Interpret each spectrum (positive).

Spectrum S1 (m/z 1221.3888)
612.2025:57 611.1991:224 609.1788:70 466.1418:42 465.1402:201 463.1289:56 450.1469:32 449.1432:301[C22H25O10+] 432.1354:34 431.1304:74[C22H23O9+] 414.1280:22 413.1256:65[C15H25O13+] 395.1161:28 369.0964:42[C20H17O7+] 346.0994:22 345.0959:51[C18H17O7+] 305.0903:27 304.0900:152 303.0862:999[C16H15O6+] 301.0695:104[C16H13O6+] 286.0410:20 281.0638:55[C13H13O7+] 263.0526:37 245.0425:31 219.0285:22 195.0278:77[C9H7O5+] 177.0538:75[C10H9O3+] 153.0172:80[C7H5O4+] 147.0628:50 129.0552:36 85.0270:51[C4H5O2+]
Assignment: Ion formula C56H69O30+; adduct and structure open. Likely class: Flavonoids. RT = 162 s.
Possible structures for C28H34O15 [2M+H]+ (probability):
- Hesperidin, COc1ccc(C2CC(=O)c3c(O)cc(OC4OC(COC5OC(C)C(O)C(O)C5O)C(O)C(O)C4O)cc3O2)cc1O, p=0.30
- Neohesperidin, COc1ccc(C2CC(=O)c3c(O)cc(OC4OC(CO)C(O)C(O)C4OC4OC(C)C(O)C(O)C4O)cc3O2)cc1O, p=0.15
- Clematin, COc1cc(C2CC(=O)c3c(O)cc(OC4OC(COC5OC(C)C(O)C(O)C5O)C(O)C(O)C4O)cc3O2)ccc1O, p=0.04
- not listed, p=0.51

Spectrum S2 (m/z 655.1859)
510.1327:22 509.1304:71[C23H25O13+] 498.1140:24 396.0772:21 348.0813:183 347.0759:999[C17H15O8+] 347.0062:27 346.0777:22 333.0568:56 332.0535:253 317.0358:25 255.1350:25 178.0426:23 159.1124:20
Assignment: Ion formula C29H35O17+; adduct and structure open. RT = 163 s

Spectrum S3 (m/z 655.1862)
509.1253:43[C23H25O13+] 365.0600:21 349.0848:40 348.0806:117 347.0755:999[C17H15O8+] 333.0354:33 332.0529:141 261.0413:27 85.0252:23
Assignment: Ion formula C29H35O17+; adduct and structure open. RT = 164 s

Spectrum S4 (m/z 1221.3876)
757.2535:39 612.2000:102 611.1968:389 610.1895:29 609.1818:92 595.1954:23 575.1757:21 491.1541:25 466.1420:59 465.1385:266[C22H25O11+] 463.1214:35 450.1487:81 449.1433:397[C22H25O10+] 432.1350:25 431.1307:93[C22H23O9+] 413.1210:54[C22H21O8+] 395.1115:21 369.0948:41[C20H17O7+] 345.0956:83[C18H17O7+] 304.0879:137 303.0848:999[C16H15O6+] 301.0692:102[C16H13O6+] 263.0540:33 245.0423:32 219.0286:24 195.0271:50[C9H7O5+] 177.0530:74[C10H9O3+] 153.0171:69[C7H5O4+] 147.0630:41 129.0534:46[C6H9O3+] 85.0265:33
Assignment: Ion formula C56H69O30+; adduct and structure open. Likely class: Flavonoids. RT = 166 s.
Possible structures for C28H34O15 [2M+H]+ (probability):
- Hesperidin, COc1ccc(C2CC(=O)c3c(O)cc(OC4OC(COC5OC(C)C(O)C(O)C5O)C(O)C(O)C4O)cc3O2)cc1O, p=0.30
- Neohesperidin, COc1ccc(C2CC(=O)c3c(O)cc(OC4OC(CO)C(O)C(O)C4OC4OC(C)C(O)C(O)C4O)cc3O2)cc1O, p=0.15
- Clematin, COc1cc(C2CC(=O)c3c(O)cc(OC4OC(COC5OC(C)C(O)C(O)C5O)C(O)C(O)C4O)cc3O2)ccc1O, p=0.04
- not listed, p=0.51

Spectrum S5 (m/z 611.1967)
609.1838:29 466.1430:43 465.1388:163[C22H25O11+] 464.1261:24 463.1224:89 450.1478:21 449.1444:102[C22H25O10+] 431.1327:62[C22H23O9+] 413.1225:50[C22H21O8+] 369.0953:21[C20H17O7+] 345.0952:47[C18H17O7+] 305.0914:21 304.0879:162 303.0853:999[C16H15O6+] 302.0733:31 301.0695:161 286.0456:37 281.0641:27 195.0270:30[C9H7O5+] 177.0530:74[C10H9O3+] 153.0169:117[C7H5O4+] 147.0639:102[C6H11O4+] 129.0531:139[C6H9O3+] 85.0267:88
Assignment: Tentative: Hesperidin (C28H34O15, [M+H]+), COc1ccc(C2CC(=O)c3c(O)cc(OC4OC(COC5OC(C)C(O)C(O)C5O)C(O)C(O)C4O)cc3O2)cc1O, or a close isomer. Alternative with the same formula: Neohesperidin (COc1ccc(C2CC(=O)c3c(O)cc(OC4OC(CO)C(O)C(O)C4OC4OC(C)C(O)C(O)C4O)cc3O2)cc1O). RT = 167 s

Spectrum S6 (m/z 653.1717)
653.1663:23[C29H33O17+ precursor] 413.0537:21 389.0629:20 359.1851:22 349.1013:35 349.0882:36 348.1329:33 348.0818:200 348.0492:32 347.0768:999[C17H15O8+] 333.0522:31 332.0509:233 331.0422:31 325.1202:39 317.0356:21 302.0339:27 301.0357:67[C15H9O7+] 300.0225:29 289.0936:24 271.0543:22 258.0547:22 167.0897:21 145.0488:58[C6H9O4+] 142.0589:20 135.0433:22 127.0377:94[C6H7O3+] 97.0273:20 85.0278:43[C4H5O2+]
Assignment: Ion formula C29H33O17+; adduct and structure open. RT = 173 s

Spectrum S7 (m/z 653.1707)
653.1805:22 349.0839:38 348.0814:158 347.0764:999[C17H15O8+] 347.0291:44 333.0512:35 332.0530:225 303.0463:31 301.0298:43 289.0893:22 272.0249:21 271.0827:27 187.0552:26 163.0582:23 151.0973:24 145.0469:50 127.0359:74 103.0385:52[C4H7O3+]
Assignment: Ion formula C29H33O17+; adduct and structure open. RT = 175 s

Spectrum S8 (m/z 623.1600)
620.3688:55 605.1638:42 575.2188:51 490.1281:53 416.1499:51 400.0868:44 355.1130:46 326.1315:46 325.0719:42[C18H13O6+] 323.2259:44 318.0736:225 317.0667:999[C16H13O7+] 317.0143:59[C11H9O11+] 315.7122:48 301.1136:46[C10H21O10+] 267.0884:42 260.0410:55 254.1104:49 247.9414:61 245.0507:46[C6H13O10+] 229.0409:53 219.0292:63[C11H7O5+] 211.1450:48 207.0652:230[C11H11O4+] 195.0662:49[C10H11O4+] 175.0327:53 146.0611:76 137.0968:48[C9H13O+] 134.0344:48 127.0308:65 111.1083:40 111.0845:72 103.0367:105 99.0166:48 97.0254:51 85.0576:59
Assignment: Ion formula C28H31O16+; adduct and structure open. RT = 181 s

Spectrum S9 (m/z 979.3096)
671.1995:29 465.1354:23 449.1479:28 447.1374:27 369.1159:185[C17H21O9+] 353.1235:27 351.1150:25 303.0862:91[C16H15O6+] 225.0677:24 209.0721:33 208.0657:64 207.0636:999[C11H11O4+] 176.0423:29 175.0384:177[C10H7O3+] 153.0146:20 147.0425:30
Assignment: Ion formula C45H55O24+; adduct and structure open. RT = 182 s

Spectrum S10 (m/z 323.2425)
321.1670:68 291.2153:75[C15H31O5+ loss of CH4O] 279.1092:68 265.1975:71 251.1329:62 233.1709:101 227.1238:62 207.9891:58 207.1637:165 177.0070:52 175.1287:470 174.1258:58 151.0156:58 131.1051:130[C7H15O2+] 124.1223:120 117.0893:999[C6H13O2+] 99.0804:172[C6H11O+] 91.0385:78[C3H7O3+]
Assignment: Ion formula C16H35O6+; adduct and structure open. This ion alone may not settle the call. RT = 228 s

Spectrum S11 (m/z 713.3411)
713.3420:999[C37H45N8O7+ precursor] 686.3489:72 685.3466:348[C36H45N8O6+ loss of CO] 642.3057:66[C34H40N7O6+ loss of C3H5NO] 614.3042:36[C33H40N7O5+ loss of C4H5NO2] 588.2939:49 585.2752:25 545.2505:36 528.2621:31 500.2675:48 491.2500:21 431.2054:33 383.6723:24 381.1887:130 353.2000:39 306.1604:42[C19H20N3O+] 302.1525:24[C21H20NO+] 301.1626:24 289.1334:35[C19H17N2O+] 285.1419:22 284.1394:151[C16H18N3O2+] 283.1404:38 262.1197:56 257.1499:25 256.1432:115[C15H18N3O+] 234.1246:28 217.1325:31[C13H17N2O+] 212.1396:52[C10H18N3O2+] 205.0943:41 195.1129:54[C10H15N2O2+] 171.0927:40 159.0904:254[C10H11N2+] 125.0701:68[C6H9N2O+] 120.0808:22[C8H10N+] 115.0852:27 96.0783:24
Assignment: Ion C37H45N8O7+, likely [M+H]+ of C37H44N8O7; structure open. RT = 235 s.
Possible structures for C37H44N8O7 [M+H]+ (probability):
- CC1NC(=O)CNC(=O)CNC(=O)C(Cc2ccccc2)NC(=O)C(Cc2c[nH]c3ccccc23)NC(=O)C2CCCN2C(=O)C2CCCN2C1=O (in silico), p=0.21
- not listed, p=0.79

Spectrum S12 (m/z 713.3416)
713.3408:999[C37H45N8O7+ precursor] 687.3575:16 686.3527:63 685.3464:171[C36H45N8O6+ loss of CO] 643.3055:24 642.3035:43[C34H40N7O6+ loss of C3H5NO] 641.3193:18[C34H41N8O5+ loss of C3H4O2] 616.2937:17 614.3082:15[C33H40N7O5+ loss of C4H5NO2] 588.2977:22 545.2512:21 517.2533:14 500.2827:15 500.2595:18 431.2068:16 382.1939:20 381.1903:48 350.2416:16 349.2375:14 333.1515:13[C11H21N6O6+] 306.1564:34 284.1376:80[C16H18N3O2+] 262.1192:20 257.1472:22 256.1415:73 212.1343:28[C5H18N5O4+] 195.1143:15 167.1164:16 159.0918:114[C10H11N2+] 155.0798:13 144.0766:14[C5H10N3O2+] 132.0801:14[C9H10N+] 126.0561:16 125.0676:20 98.0578:17 96.0799:22[C6H10N+]
Assignment: Ion C37H45N8O7+, likely [M+H]+ of C37H44N8O7; structure open. RT = 236 s.
Possible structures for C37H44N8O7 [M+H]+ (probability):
- CC1NC(=O)CNC(=O)CNC(=O)C(Cc2ccccc2)NC(=O)C(Cc2c[nH]c3ccccc23)NC(=O)C2CCCN2C(=O)C2CCCN2C1=O (in silico), p=0.21
- not listed, p=0.79

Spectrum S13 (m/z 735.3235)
735.3228:999[C37H44N8NaO7+ precursor] 733.3398:21 732.3744:33 732.3199:63 731.3802:39 731.3386:49 714.3355:52 708.3322:42 707.3265:102[C36H44N8NaO6+ loss of CO] 689.3672:20 686.3545:29 651.9028:21 636.2861:89 589.2775:21 579.2654:21 561.4368:22 560.2780:18 557.3119:21 503.2289:22 446.2157:25 384.1790:22 383.1567:24 376.1477:131 336.2783:19 328.1224:22 327.1505:22 282.1457:52 238.0855:20 235.1031:26 206.0924:18 177.0518:30 170.0576:23[C9H9NNaO+] 160.0951:19 159.0929:19 149.0549:19 135.0774:21
Assignment: Ion C37H44N8NaO7+, likely [M+Na]+ of C37H44N8O7; structure open. This ion alone may not settle the call. RT = 236 s

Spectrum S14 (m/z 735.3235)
735.3203:999[C37H44N8NaO7+ precursor] 732.8199:31 732.3063:50 732.2755:33 731.3497:45 721.7676:37 714.3483:83 709.3423:33 708.4778:31 708.3256:64 707.3186:104 698.2205:31 691.3342:34[C36H44N8NaO5+ loss of CO2] 636.3085:45 611.2048:34 580.8211:40 557.2217:34 532.7200:35 493.1548:31 493.1234:35 481.1873:32 467.3558:36 429.1267:31 409.1722:32 406.1440:28 376.1742:39 376.1397:118 375.1747:45 373.1481:28 350.1641:57 326.1177:28 325.1667:31 312.1146:32 282.1501:86 159.0841:42 128.0415:45
Assignment: Ion C37H44N8NaO7+, likely [M+Na]+ of C37H44N8O7; structure open. This ion alone may not settle the call. RT = 237 s

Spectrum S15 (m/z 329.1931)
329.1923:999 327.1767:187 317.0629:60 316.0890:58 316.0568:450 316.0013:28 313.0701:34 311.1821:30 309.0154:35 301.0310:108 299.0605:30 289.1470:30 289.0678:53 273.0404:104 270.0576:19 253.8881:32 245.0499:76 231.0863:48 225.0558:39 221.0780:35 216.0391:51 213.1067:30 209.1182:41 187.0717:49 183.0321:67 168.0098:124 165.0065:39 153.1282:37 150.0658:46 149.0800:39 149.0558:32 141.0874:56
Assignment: No annotation. RT = 252 s

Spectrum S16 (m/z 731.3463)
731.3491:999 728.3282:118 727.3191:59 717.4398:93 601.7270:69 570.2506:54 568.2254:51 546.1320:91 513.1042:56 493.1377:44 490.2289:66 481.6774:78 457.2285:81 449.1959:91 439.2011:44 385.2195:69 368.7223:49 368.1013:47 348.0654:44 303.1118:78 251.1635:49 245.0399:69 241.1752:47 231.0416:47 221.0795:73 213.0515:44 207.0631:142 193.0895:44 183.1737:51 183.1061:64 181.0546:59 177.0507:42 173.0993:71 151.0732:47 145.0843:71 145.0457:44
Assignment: Not annotated. RT = 259 s

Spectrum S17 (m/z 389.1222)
389.1209:999[C20H21O8+ precursor] 387.2274:93 387.1703:35 375.0967:24 374.0978:120 364.1564:39 361.0856:56 360.1249:24 360.0775:155 359.0754:613[C18H15O8+ loss of C2H6] 355.1627:31 355.0756:28 351.0320:31 345.0655:25 344.0478:61 341.1917:25 341.0675:52[C18H13O7+ loss of C2H8O] 331.0784:24 327.0771:44 327.0407:24 326.0175:25 316.0567:31 311.0944:44 279.0618:24 230.0888:32 230.0414:35 221.1274:56 215.0179:32[C8H7O7+] 197.0045:53 177.0496:23 175.0779:48 173.1172:36 170.0124:24 169.0109:72 163.0728:51 149.0527:28
Assignment: Ion C20H21O8+, likely [M+H]+ of C20H20O8; structure open. Likely class: Flavonoids. RT = 265 s.
Possible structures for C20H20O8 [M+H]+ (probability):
- UNII-8YB4C23QVN, COc1ccc(-c2cc(=O)c3c(OC)c(OC)c(O)c(OC)c3o2)cc1OC, p=0.15
- 5-Demethylnobiletin, COc1ccc(-c2cc(=O)c3c(O)c(OC)c(OC)c(OC)c3o2)cc1OC, p=0.05
- not listed, p=0.80

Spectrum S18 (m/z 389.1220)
389.1222:999[C20H21O8+ precursor] 387.2258:30 375.0973:42 374.1002:107 360.0800:207 359.0741:683[C18H15O8+ loss of C2H6] 355.1862:29 355.0781:25 345.0522:39 344.0567:52 343.0905:26 341.0656:95[C18H13O7+ loss of C2H8O] 331.0779:38[C17H15O7+ loss of C3H6O] 329.0335:25 316.0530:70 313.0647:53 301.1385:24 289.0654:46 284.0595:27 254.0567:27 253.1214:35[C17H17O2+] 245.1507:42 245.0415:55 241.0647:74 223.0906:30 212.0263:26 211.0245:72[C9H7O6+] 190.0976:42 189.1587:28 183.0278:43[C8H7O5+] 171.1265:25 171.0622:27 165.0194:24 161.0569:49 143.0971:37 139.1066:41
Assignment: Ion C20H21O8+, likely [M+H]+ of C20H20O8; structure open. RT = 276 s

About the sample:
Acquired on: maXis 4G
Run details: run type: blank
Project: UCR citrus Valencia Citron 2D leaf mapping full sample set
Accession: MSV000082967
